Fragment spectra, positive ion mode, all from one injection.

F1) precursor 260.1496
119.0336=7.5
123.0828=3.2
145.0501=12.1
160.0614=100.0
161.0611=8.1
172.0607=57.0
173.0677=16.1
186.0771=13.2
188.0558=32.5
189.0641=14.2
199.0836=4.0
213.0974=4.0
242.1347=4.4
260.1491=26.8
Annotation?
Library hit: 1,N6-Hydroxy-epoxyoctenal-adenine; C13H17N5O; [M+H]+; CCCCCC(O)c1cnc2c3nc[nH]c3ncn12. Belongs to Organoheterocyclic compounds > Imidazopyrimidines. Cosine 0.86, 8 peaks. RT = 222 s.
Peak formulas, by exact mass: m/z 145.0501 C7H5N4+ | m/z 160.0614 C7H6N5+ (*c1cnc2c3nc[nH]c3ncn12) | m/z 172.0607 C8H6N5+ loss of C5H12O | m/z 186.0771 C9H8N5+ loss of C4H10O | m/z 188.0558 C8H6N5O+ (*C(O)c1cnc2c3nc[nH]c3ncn12) | m/z 189.0641 C8H7N5O+• | m/z 260.1491 precursor

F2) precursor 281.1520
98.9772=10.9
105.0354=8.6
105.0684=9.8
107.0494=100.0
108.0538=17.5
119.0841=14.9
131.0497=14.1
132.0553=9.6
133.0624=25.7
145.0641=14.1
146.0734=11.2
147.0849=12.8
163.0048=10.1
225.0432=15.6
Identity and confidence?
Composition C19H21O2+; not identified further. Estimated probability 0.97. RT = 239 s.
Peak formulas, by exact mass: m/z 107.0494 C7H7O+ | m/z 131.0497 C9H7O+ | m/z 145.0641 C10H9O+

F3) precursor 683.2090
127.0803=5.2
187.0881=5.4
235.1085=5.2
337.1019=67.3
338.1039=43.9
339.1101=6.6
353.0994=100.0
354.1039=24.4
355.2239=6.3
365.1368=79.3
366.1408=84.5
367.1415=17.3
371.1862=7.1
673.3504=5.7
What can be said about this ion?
Composition C36H36NaO12+; not identified further. Estimated probability 0.94. RT = 333 s.
Peak formulas, by exact mass: m/z 235.1085 C15H16NaO+ | m/z 365.1368 C22H21O5+ | m/z 371.1862 C22H27O5+

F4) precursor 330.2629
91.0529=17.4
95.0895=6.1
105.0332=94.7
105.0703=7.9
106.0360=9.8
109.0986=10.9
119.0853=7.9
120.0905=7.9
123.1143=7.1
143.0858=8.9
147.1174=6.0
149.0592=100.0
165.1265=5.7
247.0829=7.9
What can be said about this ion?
Composition C18H36NO4+; not identified further. Estimated probability 0.91. RT = 370 s.
Peak formulas, by exact mass: m/z 105.0332 C7H5O+ | m/z 105.0703 C8H9+ | m/z 119.0853 C9H11+ | m/z 143.0858 C11H11+ | m/z 149.0592 C9H9O2+ | m/z 165.1265 C11H17O+

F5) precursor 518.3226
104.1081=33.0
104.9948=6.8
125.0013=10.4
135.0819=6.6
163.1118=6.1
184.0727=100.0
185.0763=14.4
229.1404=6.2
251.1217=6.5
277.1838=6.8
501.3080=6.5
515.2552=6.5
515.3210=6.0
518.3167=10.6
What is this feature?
[M+H]+ of LPC 18:3, C26H48NO7P (rule-based lipid annotation). RT = 373 s.
Peak formulas, by exact mass: m/z 163.1118 C11H15O+ | m/z 184.0727 C5H15NO4P+ | m/z 518.3167 precursor

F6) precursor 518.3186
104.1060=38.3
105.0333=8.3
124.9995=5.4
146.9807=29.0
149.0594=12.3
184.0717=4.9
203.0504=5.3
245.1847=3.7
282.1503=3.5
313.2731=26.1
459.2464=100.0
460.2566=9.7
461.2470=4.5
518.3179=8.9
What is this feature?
C24H50NO7P, [M+Na]+: LPC 16:0 or an isomer (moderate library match). The spectrum gives chain length, not branching or attachment site. Compound class: lysophosphatidylcholine. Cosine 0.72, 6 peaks. RT = 404 s.
Peak formulas, by exact mass: m/z 104.1060 C5H14NO+ | m/z 146.9807 C2H5NaO4P+ | m/z 313.2731 C19H37O3+ | m/z 459.2464 C21H41NaO7P+ loss of C3H9N | m/z 518.3179 precursor

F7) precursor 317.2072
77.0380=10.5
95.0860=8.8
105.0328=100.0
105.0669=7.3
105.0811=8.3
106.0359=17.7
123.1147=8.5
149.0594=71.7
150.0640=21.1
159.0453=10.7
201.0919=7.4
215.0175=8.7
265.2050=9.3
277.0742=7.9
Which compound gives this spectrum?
Composition C18H30NaO3+; not identified further. This ion alone may not settle the call. Estimated probability 0.96. RT = 429 s.
Peak formulas, by exact mass: m/z 77.0380 C6H5+ | m/z 95.0860 C7H11+ | m/z 105.0328 C7H5O+ | m/z 149.0594 C9H9O2+

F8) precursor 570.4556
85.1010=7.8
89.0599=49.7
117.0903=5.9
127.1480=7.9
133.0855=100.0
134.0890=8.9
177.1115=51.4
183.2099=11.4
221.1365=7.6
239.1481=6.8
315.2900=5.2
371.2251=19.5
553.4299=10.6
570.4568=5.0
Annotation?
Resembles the [M+NH4]+ spectrum of Polidocanol (CCCCCCCCCCCCOCCOCCOCCOCCOCCOCCOCCOCCOCCO, m/z 600.4681); the precursor differs by -CH2O. (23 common, 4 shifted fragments) Formula C29H60O9, [M+NH4]+. The formula is firmer than the structure. RT = 461 s.
Peak formulas, by exact mass: m/z 85.1010 C6H13+ | m/z 89.0599 C4H9O2+ | m/z 117.0903 C6H13O2+ | m/z 127.1480 C9H19+ | m/z 133.0855 C6H13O3+ | m/z 177.1115 C8H17O4+ | m/z 183.2099 C13H27+ | m/z 239.1481 C10H23O6+ | m/z 553.4299 C29H61O9+ loss of NH3 | m/z 570.4568 precursor

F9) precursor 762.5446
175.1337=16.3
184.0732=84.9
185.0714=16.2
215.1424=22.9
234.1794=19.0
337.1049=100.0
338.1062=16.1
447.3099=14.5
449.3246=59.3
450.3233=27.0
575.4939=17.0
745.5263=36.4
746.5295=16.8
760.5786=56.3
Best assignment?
Level 3: PC O-36:7 | C44H76NO7P | [M+H]+. RT = 547 s.
Peak formulas, by exact mass: m/z 184.0732 C5H15NO4P+ | m/z 215.1424 C15H19O+ | m/z 450.3233 C27H47O3P+•

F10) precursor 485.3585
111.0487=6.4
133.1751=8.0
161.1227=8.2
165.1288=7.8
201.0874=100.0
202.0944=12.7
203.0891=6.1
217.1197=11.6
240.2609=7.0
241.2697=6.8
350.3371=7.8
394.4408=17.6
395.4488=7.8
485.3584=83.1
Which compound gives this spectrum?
Ion C29H50NaO4+, likely [M+Na]+ of C29H50O4; structure open. This ion alone may not settle the call. Estimated probability 0.91. RT = 634 s.
Peak formulas, by exact mass: m/z 201.0874 C11H14NaO2+ | m/z 217.1197 C12H18NaO2+ | m/z 485.3584 precursor

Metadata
Sample origin: Homo sapiens
Instrument: maXis
Study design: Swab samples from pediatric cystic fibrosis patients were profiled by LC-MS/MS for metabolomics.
Clinical group: pediatric cystic fibrosis
Method: maXis LC-MS/MS
Data set: Pediatric CF samples
